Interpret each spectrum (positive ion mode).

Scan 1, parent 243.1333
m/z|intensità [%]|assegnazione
70.066|20|C4H8N+
84.081|4|C5H10N+
85.065|6|C5H9O+
86.097|8|C5H12N+
98.060|100|C5H8NO+
111.044|6|C6H7O2+
113.060|13|C6H9O2+
126.055|98|C6H8NO2+
197.129|36|C10H17N2O2+
210.059|4|
Identity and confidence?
C11H19N2O4+; most likely C11H18N2O4 as [M+H]+. No structure assigned. Retention time: 7.4 min.
Structure candidates for C11H18N2O4 [M+H]+, most likely first: CC(C)C(NC(=O)CN1CCCC1=O)C(=O)O (0.08); CC(C)C(NC(=O)C1CCCN1C=O)C(=O)O (in silico) (0.05); something else (0.87)

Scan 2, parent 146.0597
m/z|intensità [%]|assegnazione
71.050|6|
72.081|6|
81.034|6|C5H5O+
99.044|17|
100.048|7|
100.076|10|
118.065|99|C8H8N+
123.965|8|
128.070|9|
146.060|100|C9H8NO+ precursor
Which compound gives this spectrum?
Ion formula C9H8NO+; adduct and structure open. Retention time: 7.4 min.

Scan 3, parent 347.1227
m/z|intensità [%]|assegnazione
70.066|8|C4H8N+
72.081|7|C4H10N+
84.081|7|C5H10N+
86.097|6|C5H12N+
239.081|16|C14H11N2O2+
293.091|23|
301.117|26|C16H17N2O4+
311.102|41|C17H15N2O4+
329.113|100|C17H17N2O5+
347.121|30|C17H19N2O6+ precursor
Which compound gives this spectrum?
C17H19N2O6+; most likely C17H18N2O6 as [M+H]+. No structure assigned. Retention time: 7.4 min.
Structure candidates for C17H18N2O6 [M+H]+, most likely first: O=C(O)c1cc2c([nH]c3ccccc32)c(C(O)CC(O)C(O)CO)n1 (in silico) (0.13); O=C(O)C(O)CC(O)C(O)C(O)c1nccc2c1[nH]c1ccccc12 (in silico) (0.04); something else (0.83)

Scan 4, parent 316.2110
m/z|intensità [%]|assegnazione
62.061|6|C2H8NO+
81.070|2|
102.092|100|C5H12NO+
115.039|3|
123.117|24|C9H15+
128.107|4|
133.049|2|
316.211|32|C16H30NO5+ precursor
What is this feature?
C16H30NO5+; most likely C16H29NO5 as [M+H]+. No structure assigned. Likely class: Fatty Acyls. Retention time: 7.4 min.
Structure candidates for C16H29NO5 [M+H]+, most likely first: COC(=O)CCC(=O)OCCN1C(C)(C)CC(O)CC1(C)C (0.11); CC1(C)CC(OC(=O)CCCC(=O)O)CC(C)(C)N1CCO (in silico) (0.03); COC(=O)CCC(=O)OC1CC(C)(C)N(CCO)C(C)(C)C1 (in silico) (0.03); something else (0.83)

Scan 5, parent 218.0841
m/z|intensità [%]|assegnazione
75.027|92|C3H7S+
99.044|5|C5H7O2+
109.028|8|C6H5O2+
127.039|11|C6H7O3+
152.070|100|C8H10NO2+
155.070|4|C8H11O3+
170.081|5|C8H12NO3+
176.972|7|
194.982|7|
200.128|6|
Annotation?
C9H16NO3S+; most likely C9H15NO3S as [M+H]+. No structure assigned. Retention time: 7.4 min.
Structure candidates for C9H15NO3S [M+H]+, most likely first: CSCCNC(=O)C(C)=C(C)C(=O)O (0.07); CSCCNC(=O)CC=CCC(=O)O (in silico) (0.06); something else (0.87)

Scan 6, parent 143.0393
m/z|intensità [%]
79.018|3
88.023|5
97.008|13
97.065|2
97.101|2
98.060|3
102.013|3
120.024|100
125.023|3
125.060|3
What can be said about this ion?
Unassigned. Retention time: 7.4 min.

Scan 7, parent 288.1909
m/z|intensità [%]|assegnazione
70.066|2|
72.081|29|C4H10N+
86.097|17|C5H12N+
129.102|100|C6H13N2O+
132.102|15|C6H14NO2+
143.118|3|
157.097|17|C7H13N2O2+
189.123|4|
What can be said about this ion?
C13H26N3O4+; most likely C13H25N3O4 as [M+H]+. No structure assigned. Likely class: Carboxylic acids and derivatives. Retention time: 7.5 min.
Structure candidates for C13H25N3O4 [M+H]+, most likely first: Gly-Val-Leu, CC(C)CC(NC(=O)C(NC(=O)CN)C(C)C)C(=O)O (0.32); Gly-Val-Ile, CCC(C)C(NC(=O)C(NC(=O)CN)C(C)C)C(=O)O (0.07); something else (0.61)

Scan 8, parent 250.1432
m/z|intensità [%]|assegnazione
84.081|100|C5H10N+
250.145|2|C14H20NO3+ precursor
Best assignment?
Ion formula C14H20NO3+; adduct and structure open. Retention time: 7.4 min.

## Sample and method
Organism or sample type: Mus musculus
Treatment: high-fat diet
Title: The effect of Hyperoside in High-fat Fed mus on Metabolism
